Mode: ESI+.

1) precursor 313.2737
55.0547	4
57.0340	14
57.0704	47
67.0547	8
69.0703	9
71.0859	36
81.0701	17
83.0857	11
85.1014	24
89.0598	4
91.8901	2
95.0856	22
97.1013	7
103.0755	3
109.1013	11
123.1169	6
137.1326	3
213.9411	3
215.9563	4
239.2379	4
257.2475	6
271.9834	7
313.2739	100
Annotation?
Composition C19H37O3+; not identified further. Likely class: Glycerolipids. May be an in-source fragment. Confidence 1.00. RT = 651 s.
Peak formulas, by exact mass: 313.2739 C19H37O3+ (precursor) | 257.2475 C16H33O2+ (C3H4O lost) | 239.2379 C16H31O+ (C3H6O2 lost) | 137.1326 C10H17+ | 123.1169 C9H15+ | 109.1013 C8H13+ | 103.0755 C5H11O2+ | 97.1013 C7H13+ | 95.0856 C7H11+ | 85.1014 C6H13+ | 83.0857 C6H11+ | 81.0701 C6H9+ | 71.0859 C5H11+ | 69.0703 C5H9+ | 67.0547 C5H7+ | 57.0704 C4H9+ | 57.0340 C3H5O+ | 55.0547 C4H7+

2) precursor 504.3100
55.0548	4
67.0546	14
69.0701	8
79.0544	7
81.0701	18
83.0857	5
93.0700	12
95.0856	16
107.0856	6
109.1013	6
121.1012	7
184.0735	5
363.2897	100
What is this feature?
LPE 20:3, C25H46NO7P, [M+H]+; lysophosphatidylethanolamine by its class-specific fragments. RT = 651 s.
Peak formulas, by exact mass: 363.2897 C23H39O3+ | 121.1012 C9H13+ | 109.1013 C8H13+ | 107.0856 C8H11+ | 95.0856 C7H11+ | 93.0700 C7H9+ | 83.0857 C6H11+ | 81.0701 C6H9+ | 79.0544 C6H7+ | 69.0701 C5H9+ | 67.0546 C5H7+ | 55.0548 C4H7+

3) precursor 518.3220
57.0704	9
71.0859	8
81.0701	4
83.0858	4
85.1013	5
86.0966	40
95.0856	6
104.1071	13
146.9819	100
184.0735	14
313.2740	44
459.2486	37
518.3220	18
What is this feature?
[M+Na]+ of C24H50NO7P. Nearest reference: LPC 16:0; the fit is partial. The spectrum gives chain length, not branching or attachment site. Class: lysophosphatidylcholine. RT = 653 s.
Peak formulas, by exact mass: 518.3220 C24H50NNaO7P+ (precursor) | 459.2486 C21H41NaO7P+ (C3H9N lost) | 313.2740 C19H37O3+ | 146.9819 C2H5NaO4P+ | 104.1071 C5H14NO+ | 95.0856 C7H11+ | 86.0966 C5H12N+ | 85.1013 C6H13+ | 83.0858 C6H11+ | 81.0701 C6H9+ | 71.0859 C5H11+ | 57.0704 C4H9+

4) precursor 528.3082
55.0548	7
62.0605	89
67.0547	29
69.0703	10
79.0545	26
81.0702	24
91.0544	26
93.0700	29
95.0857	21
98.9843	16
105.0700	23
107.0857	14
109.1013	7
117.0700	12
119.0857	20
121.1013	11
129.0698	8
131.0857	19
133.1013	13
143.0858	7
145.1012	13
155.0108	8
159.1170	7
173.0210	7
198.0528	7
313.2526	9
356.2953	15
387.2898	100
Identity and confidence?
lysophosphatidylethanolamine; LPE 22:5; C27H46NO7P; [M+H]+. RT = 658 s.
Peak formulas, by exact mass: 387.2898 C25H39O3+ | 356.2953 C24H38NO+ | 313.2526 C22H33O+ | 198.0528 C5H13NO5P+ | 173.0210 C3H10O6P+ | 159.1170 C12H15+ | 155.0108 C3H8O5P+ | 145.1012 C11H13+ | 143.0858 C11H11+ | 133.1013 C10H13+ | 131.0857 C10H11+ | 129.0698 C10H9+ | 121.1013 C9H13+ | 119.0857 C9H11+ | 117.0700 C9H9+ | 109.1013 C8H13+ | 107.0857 C8H11+ | 105.0700 C8H9+ | 98.9843 H4O4P+ | 95.0857 C7H11+ | 93.0700 C7H9+ | 91.0544 C7H7+ | 81.0702 C6H9+ | 79.0545 C6H7+ | 69.0703 C5H9+ | 67.0547 C5H7+ | 62.0605 C2H8NO+ | 55.0548 C4H7+

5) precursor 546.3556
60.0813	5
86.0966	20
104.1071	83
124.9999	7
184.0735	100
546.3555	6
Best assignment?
[M+H]+ of LPC 20:3, C28H52NO7P (rule-based lipid annotation). RT = 659 s.
Peak formulas, by exact mass: 546.3555 C28H53NO7P+ (precursor) | 184.0735 C5H15NO4P+ | 124.9999 C2H6O4P+ | 104.1071 C5H14NO+ | 86.0966 C5H12N+ | 60.0813 C3H10N+

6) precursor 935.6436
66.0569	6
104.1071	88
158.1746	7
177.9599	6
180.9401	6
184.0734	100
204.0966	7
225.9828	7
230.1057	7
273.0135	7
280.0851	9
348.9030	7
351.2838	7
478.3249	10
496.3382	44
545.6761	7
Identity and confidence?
No confident match or formula. RT = 662 s

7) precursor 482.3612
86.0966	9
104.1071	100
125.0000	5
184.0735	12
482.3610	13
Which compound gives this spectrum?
[M+H]+ of LPC O-16:0, C24H52NO6P; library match, given at the level the spectrum supports. The spectrum gives chain length, not branching or attachment site. (ether lysophosphatidylcholine). RT = 665 s.
Peak formulas, by exact mass: 482.3610 C24H53NO6P+ (precursor) | 184.0735 C5H15NO4P+ | 125.0000 C2H6O4P+ | 104.1071 C5H14NO+ | 86.0966 C5H12N+

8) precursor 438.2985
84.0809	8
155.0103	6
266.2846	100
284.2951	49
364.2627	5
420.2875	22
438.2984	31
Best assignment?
C21H44NO6P, seen as [M+H]+: LPE O-16:1. (ether lysophosphatidylethanolamine). RT = 667 s.
Peak formulas, by exact mass: 438.2984 C21H45NO6P+ (precursor) | 420.2875 C21H43NO5P+ (H2O lost) | 364.2627 C18H39NO4P+ (C3H6O2 lost) | 284.2951 C18H38NO+ | 266.2846 C18H36N+ | 155.0103 C3H8O5P+ | 84.0809 C5H10N+

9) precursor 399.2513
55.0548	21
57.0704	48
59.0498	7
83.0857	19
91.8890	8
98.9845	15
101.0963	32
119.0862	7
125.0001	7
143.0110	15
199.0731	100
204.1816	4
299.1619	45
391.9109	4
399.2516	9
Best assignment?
Tri(butoxyethyl)phosphate, CCCCOCCOP(=O)(OCCOCCCC)OCCOCCCC; C18H39O7P, [M+H]+. No standard was run. Likely class: Organic phosphoric acids and derivatives. Confidence 0.95. RT = 669 s.
Peak formulas, by exact mass: 399.2516 C18H40O7P+ (precursor) | 299.1619 C12H28O6P+ | 199.0731 C6H16O5P+ | 143.0110 C2H8O5P+ | 125.0001 C2H6O4P+ | 119.0862 C9H11+ | 101.0963 C6H13O+ | 98.9845 H4O4P+ | 83.0857 C6H11+ | 59.0498 C3H7O+ | 57.0704 C4H9+ | 55.0548 C4H7+
Ranked candidates for C18H39O7P [M+H]+: Tri(butoxyethyl)phosphate, CCCCOCCOP(=O)(OCCOCCCC)OCCOCCCC 95% | none of these 5%

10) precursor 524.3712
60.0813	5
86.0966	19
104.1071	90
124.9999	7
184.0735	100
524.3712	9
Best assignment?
LPC 18:0, C26H54NO7P, [M+H]+; lysophosphatidylcholine by its class-specific fragments. RT = 684 s.
Peak formulas, by exact mass: 524.3712 C26H55NO7P+ (precursor) | 184.0735 C5H15NO4P+ | 124.9999 C2H6O4P+ | 104.1071 C5H14NO+ | 86.0966 C5H12N+ | 60.0813 C3H10N+

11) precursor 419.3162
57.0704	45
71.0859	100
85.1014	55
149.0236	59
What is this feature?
Formula only (level 4): C26H42O4, [M+H]+. RT = 688 s.
Peak formulas, by exact mass: 149.0236 C8H5O3+ | 85.1014 C6H13+ | 71.0859 C5H11+ | 57.0704 C4H9+

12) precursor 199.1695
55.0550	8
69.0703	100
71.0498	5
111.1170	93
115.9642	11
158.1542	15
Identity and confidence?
Composition C12H23O2+; not identified further. Confidence 1.00. RT = 693 s.
Peak formulas, by exact mass: 111.1170 C8H15+ (C4H8O2 lost) | 71.0498 C4H7O+ | 69.0703 C5H9+ | 55.0550 C4H7+
Ranked candidates for C12H24O3 [M+H-H2O]+: CC(C)C(=O)OCC(C)(C)C(O)C(C)C 16% | none of these 84%

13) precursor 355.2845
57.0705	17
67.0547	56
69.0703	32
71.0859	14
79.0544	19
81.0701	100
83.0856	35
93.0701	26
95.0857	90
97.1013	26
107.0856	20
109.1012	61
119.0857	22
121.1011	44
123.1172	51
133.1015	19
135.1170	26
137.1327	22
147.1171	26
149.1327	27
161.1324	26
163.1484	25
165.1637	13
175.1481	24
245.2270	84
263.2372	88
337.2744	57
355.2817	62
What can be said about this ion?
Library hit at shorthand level: MG 18:2 | C21H38O4 | [M+H]+. (monoacylglycerol). RT = 697 s.
Peak formulas, by exact mass: 355.2817 C21H39O4+ (precursor) | 337.2744 C21H37O3+ (H2O lost) | 263.2372 C18H31O+ (C3H8O3 lost) | 245.2270 C18H29+ | 175.1481 C13H19+ | 165.1637 C12H21+ | 163.1484 C12H19+ | 161.1324 C12H17+ | 149.1327 C11H17+ | 147.1171 C11H15+ | 137.1327 C10H17+ | 135.1170 C10H15+ | 133.1015 C10H13+ | 123.1172 C9H15+ | 121.1011 C9H13+ | 119.0857 C9H11+ | 109.1012 C8H13+ | 107.0856 C8H11+ | 97.1013 C7H13+ | 95.0857 C7H11+ | 93.0701 C7H9+ | 83.0856 C6H11+ | 81.0701 C6H9+ | 79.0544 C6H7+

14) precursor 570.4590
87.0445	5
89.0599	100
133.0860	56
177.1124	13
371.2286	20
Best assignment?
C29H64NO9+; most likely C29H60O9 as [M+NH4]+. No structure assigned. Likely class: Organooxygen compounds. Confidence 0.96. RT = 697 s.
Peak formulas, by exact mass: 371.2286 C16H35O9+ | 177.1124 C8H17O4+ | 133.0860 C6H13O3+ | 89.0599 C4H9O2+ | 87.0445 C4H7O2+
Ranked candidates for C29H60O9 [M+NH4]+: CCCCCCCCCCCC(C)OCCOCCOCCOCCOCCOCCOCCOCCO 26% | CCCCCCCCCCCCCOCCOCCOCCOCCOCCOCCOCCOCCO 14% | CCCCCCCCCCC(CC)OCCOCCOCCOCCOCCOCCOCCOCCO (in silico) 4% | CCCCCCC(CCCCCC)OCCOCCOCCOCCOCCOCCOCCOCCO (in silico) 3% | none of these 53%

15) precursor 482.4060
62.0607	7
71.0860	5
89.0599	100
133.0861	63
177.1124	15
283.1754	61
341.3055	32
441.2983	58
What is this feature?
C25H56NO7+; most likely C25H52O7 as [M+NH4]+. No structure assigned. Likely class: Organooxygen compounds. Confidence 0.92. RT = 699 s.
Peak formulas, by exact mass: 283.1754 C12H27O7+ | 71.0860 C5H11+
Ranked candidates for C25H52O7 [M+NH4]+: CCCCCCCCCCCCCOCCOCCOCCOCCOCCOCCO 22% | CCCCCCCCCCCC(C)OCCOCCOCCOCCOCCOCCO (in silico) 6% | none of these 72%

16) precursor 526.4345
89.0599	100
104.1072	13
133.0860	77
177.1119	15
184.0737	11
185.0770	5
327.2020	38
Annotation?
C27H60NO8+; most likely C27H56O8 as [M+NH4]+. No structure assigned. Likely class: Organooxygen compounds. Confidence 0.97. RT = 700 s.
Peak formulas, by exact mass: 327.2020 C14H31O8+ | 184.0737 C9H12O4+•
Ranked candidates for C27H56O8 [M+NH4]+: CCCCCCCCCCCCCOCCOCCOCCOCCOCCOCCOCCO 19% | CCCCCCCCCCCC(C)OCCOCCOCCOCCOCCOCCOCCO (in silico) 10% | none of these 71%

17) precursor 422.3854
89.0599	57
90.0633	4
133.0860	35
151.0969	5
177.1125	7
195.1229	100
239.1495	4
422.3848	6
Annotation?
C23H52NO5+; most likely C23H48O5 as [M+NH4]+. No structure assigned. Confidence 0.93. RT = 701 s.
Peak formulas, by exact mass: 422.3848 C23H52NO5+ (precursor) | 195.1229 C8H19O5+ | 151.0969 C6H15O4+
Ranked candidates for C23H48O5 [M+NH4]+: 2-[2-[2-(2-pentadecoxyethoxy)ethoxy]ethoxy]ethanol, CCCCCCCCCCCCCCCOCCOCCOCCOCCO 48% | none of these 52%

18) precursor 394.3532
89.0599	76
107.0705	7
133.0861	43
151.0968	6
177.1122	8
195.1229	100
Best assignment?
C21H48NO5+; most likely C21H44O5 as [M+NH4]+. No structure assigned. Likely class: Organooxygen compounds. Confidence 0.98. RT = 703 s.
Peak formulas, by exact mass: 195.1229 C8H19O5+ | 151.0968 C6H15O4+ | 107.0705 C4H11O3+
Ranked candidates for C21H44O5 [M+NH4]+: 2-[2-[2-(2-tridecoxyethoxy)ethoxy]ethoxy]ethanol, CCCCCCCCCCCCCOCCOCCOCCOCCO 13% | 2-[2-[2-(2-tridecan-7-yloxyethoxy)ethoxy]ethoxy]ethanol, CCCCCCC(CCCCCC)OCCOCCOCCOCCO 6% | CCCCCCCCCCCC(C)OCCOCCOCCOCCO (in silico) 4% | none of these 77%

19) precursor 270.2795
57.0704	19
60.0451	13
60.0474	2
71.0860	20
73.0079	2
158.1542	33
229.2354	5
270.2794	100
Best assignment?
C17H36NO+; most likely C17H35NO as [M+H]+. No structure assigned. Confidence 0.95. RT = 715 s.
Peak formulas, by exact mass: 270.2794 C17H36NO+ (precursor) | 158.1542 C9H20NO+ | 71.0860 C5H11+ | 60.0451 C2H6NO+ | 57.0704 C4H9+
Ranked candidates for C17H35NO [M+H]+: N,N-bis(2-ethylhexyl)formamide, CCCCC(CC)CN(C=O)CC(CC)CCCC 28% | N,N-dioctylformamide, CCCCCCCCN(C=O)CCCCCCCC 6% | N-octylnonanamide, CCCCCCCCNC(=O)CCCCCCCC 4% | none of these 62%

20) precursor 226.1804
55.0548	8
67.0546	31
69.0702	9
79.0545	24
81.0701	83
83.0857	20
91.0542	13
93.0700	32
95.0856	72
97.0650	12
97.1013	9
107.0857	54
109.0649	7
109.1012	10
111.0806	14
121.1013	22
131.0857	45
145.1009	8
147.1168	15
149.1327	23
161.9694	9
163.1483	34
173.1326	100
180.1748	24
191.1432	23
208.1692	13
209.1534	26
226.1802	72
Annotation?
Composition C13H24NO2+; not identified further. Confidence 1.00. RT = 723 s.
Peak formulas, by exact mass: 226.1802 C13H24NO2+ (precursor) | 209.1534 C13H21O2+ (NH3 lost) | 208.1692 C13H22NO+ (H2O lost) | 191.1432 C13H19O+ (H2O + NH3 lost) | 180.1748 C12H22N+ (CH2O2 lost) | 173.1326 C13H17+ (2 H2O + NH3 lost) | 163.1483 C12H19+ (CH5NO2 lost) | 149.1327 C11H17+ (C2H7NO2 lost) | 147.1168 C11H15+ (C2H9NO2 lost) | 145.1009 C11H13+ (C2H11NO2 lost) | 131.0857 C10H11+ (C3H13NO2 lost) | 121.1013 C9H13+ | 111.0806 C7H11O+ | 109.1012 C8H13+ | 109.0649 C7H9O+ | 107.0857 C8H11+ | 97.1013 C7H13+ | 97.0650 C6H9O+ | 95.0856 C7H11+ | 93.0700 C7H9+ | 91.0542 C7H7+ | 83.0857 C6H11+ | 81.0701 C6H9+ | 79.0545 C6H7+ | 69.0702 C5H9+ | 67.0546 C5H7+ | 55.0548 C4H7+

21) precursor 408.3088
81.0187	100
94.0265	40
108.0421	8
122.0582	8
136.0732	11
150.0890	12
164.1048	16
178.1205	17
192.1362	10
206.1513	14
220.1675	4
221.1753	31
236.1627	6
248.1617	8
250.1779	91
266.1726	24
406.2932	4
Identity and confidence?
Unassigned. RT = 723 s

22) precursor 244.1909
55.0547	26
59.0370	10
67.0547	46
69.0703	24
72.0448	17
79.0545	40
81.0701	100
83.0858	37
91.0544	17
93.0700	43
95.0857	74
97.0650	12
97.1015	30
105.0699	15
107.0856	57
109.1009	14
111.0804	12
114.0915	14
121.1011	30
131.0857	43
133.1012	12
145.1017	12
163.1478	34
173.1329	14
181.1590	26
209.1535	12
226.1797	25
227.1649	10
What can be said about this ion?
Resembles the [M+H]+ spectrum of Brassylic acid (O=C(O)CCCCCCCCCCCC(=O)O, m/z 245.1747); the precursor differs by +HN -O. Formula C13H25NO3, [M+H]+. Suggests O replaced by NH (such as acid to amide). The formula is firmer than the structure. RT = 723 s.
Peak formulas, by exact mass: 227.1649 C13H23O3+ (NH3 lost) | 226.1797 C13H24NO2+ (H2O lost) | 209.1535 C13H21O2+ (H2O + NH3 lost) | 181.1590 C12H21O+ (CH5NO2 lost) | 173.1329 C13H17+ (H9NO3 lost) | 163.1478 C12H19+ (CH7NO3 lost) | 131.0857 C10H11+ | 121.1011 C9H13+ | 114.0915 C6H12NO+ | 111.0804 C7H11O+ | 109.1009 C8H13+ | 107.0856 C8H11+ | 105.0699 C8H9+ | 97.1015 C7H13+ | 97.0650 C6H9O+ | 95.0857 C7H11+ | 93.0700 C7H9+ | 91.0544 C7H7+ | 83.0858 C6H11+ | 81.0701 C6H9+ | 79.0545 C6H7+ | 69.0703 C5H9+ | 67.0547 C5H7+ | 55.0547 C4H7+

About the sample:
Instrument: Q Exactive
Method: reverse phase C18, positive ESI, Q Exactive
Extract: methanol-water 1:1
Material: Mayonnaise
Study: Burger ingredients common human diet
Keywords: Food, Burger, Human diet, Buns, Pickles, Tomato
